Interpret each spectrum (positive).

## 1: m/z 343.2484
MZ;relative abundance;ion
325.238;33;C19H33O4+
293.211;100;C18H29O3+
193.124;45;
155.107;49;C9H15O2+
109.102;58;C8H13+
95.085;34;C7H11+
95.050;46;C6H7O+
93.071;65;C7H9+
91.054;41;C7H7+
83.085;35;C6H11+
83.049;44;C5H7O+
81.069;77;C6H9+
81.033;70;C5H5O+
79.055;61;C6H7+
Which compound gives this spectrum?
Ion C19H35O5+, likely [M+H]+ of C19H34O5; structure open. (p = 0.82). RT = 3.2 min

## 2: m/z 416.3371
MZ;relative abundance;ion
416.339;40;C23H46NO5+ precursor
144.102;8;C7H14NO2+
119.087;28;C9H11+
117.070;4;C9H9+
107.085;6;C8H11+
105.071;5;C8H9+
91.054;8;C7H7+
86.032;6;
85.029;100;C4H5O2+
84.082;3;
83.086;3;
79.054;3;
Which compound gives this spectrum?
[M+H]+ of CAR 16:0;O, C23H45NO5 (rule-based lipid annotation). RT = 3.3 min

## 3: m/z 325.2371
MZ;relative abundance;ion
293.213;30;C18H29O3+
165.127;20;C11H17O+
133.103;31;
121.102;22;C9H13+
109.101;29;C8H13+
105.070;19;C8H9+
98.984;18;
97.101;19;C7H13+
95.087;59;C7H11+
95.049;29;C6H7O+
93.071;26;C7H9+
91.053;65;C7H7+
81.070;100;C6H9+
79.053;53;C6H7+
Annotation?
The ion is C19H33O4+. (p = 1.00). RT = 3.3 min

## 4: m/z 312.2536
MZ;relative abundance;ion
295.225;34;C18H31O3+
278.223;28;
277.219;34;C18H29O2+
156.076;71;
121.105;25;
109.101;22;C8H13+
108.044;47;
95.089;27;
92.050;60;
91.055;22;C7H7+
83.049;23;C5H7O+
81.069;100;C6H9+
81.034;34;C5H5O+
79.055;56;C6H7+
What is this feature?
The ion is C18H34NO3+. (p = 1.00). RT = 3.3 min

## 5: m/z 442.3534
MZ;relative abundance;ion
442.355;30;C25H48NO5+ precursor
269.180;4;
171.079;4;
145.050;5;C6H9O4+
144.102;7;C7H14NO2+
135.080;4;
95.085;9;C7H11+
93.070;5;C7H9+
91.053;5;C7H7+
86.096;4;C5H12N+
85.029;100;C4H5O2+
83.050;4;
81.070;7;C6H9+
79.054;8;C6H7+
What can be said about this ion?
Fragments are those of a acylcarnitine. Mass fits CAR 18:1;O, C25H47NO5, as [M+H]+. The places of the oxygens and of any double bond are not determined. RT = 3.3 min

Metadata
Species: Mus musculus
MS platform: maXis
Preparation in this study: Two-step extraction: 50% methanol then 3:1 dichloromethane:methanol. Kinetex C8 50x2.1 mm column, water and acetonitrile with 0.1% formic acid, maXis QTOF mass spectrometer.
Material: heart tissue
Health: uninfected control
Data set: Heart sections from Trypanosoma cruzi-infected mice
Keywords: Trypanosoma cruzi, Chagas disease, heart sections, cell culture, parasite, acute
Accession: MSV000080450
